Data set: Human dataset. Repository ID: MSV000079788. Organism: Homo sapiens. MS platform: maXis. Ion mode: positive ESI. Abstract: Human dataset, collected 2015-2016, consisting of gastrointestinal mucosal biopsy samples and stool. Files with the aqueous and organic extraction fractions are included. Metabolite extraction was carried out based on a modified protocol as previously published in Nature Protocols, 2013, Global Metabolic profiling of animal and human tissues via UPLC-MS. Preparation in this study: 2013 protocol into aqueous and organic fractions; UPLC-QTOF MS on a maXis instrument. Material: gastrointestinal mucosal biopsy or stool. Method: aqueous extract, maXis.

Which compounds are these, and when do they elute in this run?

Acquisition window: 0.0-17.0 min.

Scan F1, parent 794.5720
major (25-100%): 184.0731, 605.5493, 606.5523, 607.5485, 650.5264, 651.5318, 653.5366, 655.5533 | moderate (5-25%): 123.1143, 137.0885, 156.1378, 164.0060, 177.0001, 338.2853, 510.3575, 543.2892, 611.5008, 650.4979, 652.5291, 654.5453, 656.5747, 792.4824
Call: Peaks explained: 650.5264 C39H73NO4P+, 605.5493 C39H73O4+, 338.2853 C24H36N+, 156.1378 C9H18NO+. The ion is best explained as C45H81NO8P+. Retention 13.7 min.

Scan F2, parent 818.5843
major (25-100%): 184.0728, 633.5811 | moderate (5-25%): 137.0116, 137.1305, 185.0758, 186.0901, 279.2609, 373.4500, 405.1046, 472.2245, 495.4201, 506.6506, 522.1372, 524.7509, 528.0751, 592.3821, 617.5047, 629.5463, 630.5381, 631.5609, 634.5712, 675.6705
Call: Peaks explained: 633.5811 C41H77O4+, 629.5463 C41H73O4+, 186.0901 C12H12NO+. PS 38:1, C44H84NO10P, [M+H]+; phosphatidylserine by its class-specific fragments. Sum composition; the individual chains are not resolved. Retention 12.1 min.

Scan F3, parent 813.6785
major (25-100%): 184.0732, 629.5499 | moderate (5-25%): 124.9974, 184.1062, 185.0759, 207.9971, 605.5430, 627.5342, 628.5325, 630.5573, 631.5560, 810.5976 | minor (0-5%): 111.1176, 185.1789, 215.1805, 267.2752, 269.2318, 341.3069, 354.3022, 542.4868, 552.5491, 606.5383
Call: Peaks explained: 630.5573 C37H77NO4P+, 124.9974 C4HN2O3+. sphingomyelin; SM 42:2;O2; C47H93N2O6P; [M+H]+. Only the total of carbons and double bonds is known. Retention 12.5 min.

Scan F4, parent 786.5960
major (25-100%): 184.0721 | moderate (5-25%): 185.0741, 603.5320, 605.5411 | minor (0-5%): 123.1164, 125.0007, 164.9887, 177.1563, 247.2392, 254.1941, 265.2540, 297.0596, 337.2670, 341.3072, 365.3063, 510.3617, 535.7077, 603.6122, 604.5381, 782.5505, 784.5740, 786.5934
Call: Peaks explained: 603.5320 C39H71O4+, 265.2540 C18H33O+. phosphatidylcholine; PC 36:2; C44H84NO8P; [M+H]+. Retention 12.2 min.

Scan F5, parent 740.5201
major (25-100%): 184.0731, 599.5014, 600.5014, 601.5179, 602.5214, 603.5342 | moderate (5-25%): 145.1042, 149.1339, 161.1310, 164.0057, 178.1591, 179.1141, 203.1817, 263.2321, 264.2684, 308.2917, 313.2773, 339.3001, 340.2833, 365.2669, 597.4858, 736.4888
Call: Assigned ions: 603.5342 C39H71O4+, 601.5179 C39H69O4+, 599.5014 C39H67O4+, 340.2833 C20H38NO3+, 308.2917 C20H38NO+, 264.2684 C18H34N+. The ion is C41H75NO8P+. Likely class: Glycerophospholipids. Confidence 0.98. Retention 13.3 min.

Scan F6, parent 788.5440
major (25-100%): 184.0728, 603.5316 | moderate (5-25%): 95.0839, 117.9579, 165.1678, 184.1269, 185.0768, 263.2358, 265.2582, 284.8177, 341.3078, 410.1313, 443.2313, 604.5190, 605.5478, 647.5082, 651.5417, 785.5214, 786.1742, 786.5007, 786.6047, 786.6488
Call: Assigned ions: 603.5316 C39H71O4+, 263.2358 C18H31O+. PS 36:2, C42H78NO10P, [M+H]+; phosphatidylserine by its class-specific fragments. Retention 14.1 min.

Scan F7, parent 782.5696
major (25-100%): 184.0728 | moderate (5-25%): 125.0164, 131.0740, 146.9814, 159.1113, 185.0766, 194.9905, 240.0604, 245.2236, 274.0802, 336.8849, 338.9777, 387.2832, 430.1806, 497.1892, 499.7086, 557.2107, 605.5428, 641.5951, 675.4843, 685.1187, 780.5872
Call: Main product ions: 245.2236 C18H29+, 240.0604 C7H15NO6P+. [M+H]+ of PC 36:4, C44H80NO8P. Confidence 0.91. Retention 12.0 min.

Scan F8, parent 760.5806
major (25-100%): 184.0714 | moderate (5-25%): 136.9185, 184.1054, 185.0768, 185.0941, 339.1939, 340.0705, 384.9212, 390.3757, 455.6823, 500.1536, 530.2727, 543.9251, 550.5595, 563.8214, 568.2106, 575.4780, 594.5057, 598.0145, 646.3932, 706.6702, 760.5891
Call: Main product ions: 594.5057 C36H68NO5+, 575.4780 C33H68O5P+. Lipid: PC 34:1 (C42H82NO8P, [M+H]+). Retention 10.7 min.

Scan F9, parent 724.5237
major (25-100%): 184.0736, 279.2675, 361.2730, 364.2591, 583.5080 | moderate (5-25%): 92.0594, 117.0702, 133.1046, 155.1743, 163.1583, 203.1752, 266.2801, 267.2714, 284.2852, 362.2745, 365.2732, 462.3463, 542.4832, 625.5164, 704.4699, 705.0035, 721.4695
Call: Fragment formulas: 625.5164 C41H69O4+, 583.5080 C39H67O3+, 364.2591 C18H39NO4P+, 361.2730 C23H37O3+, 279.2675 C19H35O+, 117.0702 C9H9+. The ion is C41H75NO7P+. Likely class: Glycerophospholipids. Confidence 0.96. Retention 13.3 min.

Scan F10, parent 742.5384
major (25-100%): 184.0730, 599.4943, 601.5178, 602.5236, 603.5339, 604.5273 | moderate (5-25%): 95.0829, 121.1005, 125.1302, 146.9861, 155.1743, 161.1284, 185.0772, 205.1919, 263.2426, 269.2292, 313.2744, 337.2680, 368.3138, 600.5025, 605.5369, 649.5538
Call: Fragment formulas: 603.5339 C39H71O4+, 601.5178 C39H69O4+. The ion is C41H77NO8P+. Likely class: Glycerophospholipids. Confidence 0.99. Retention 13.3 min.
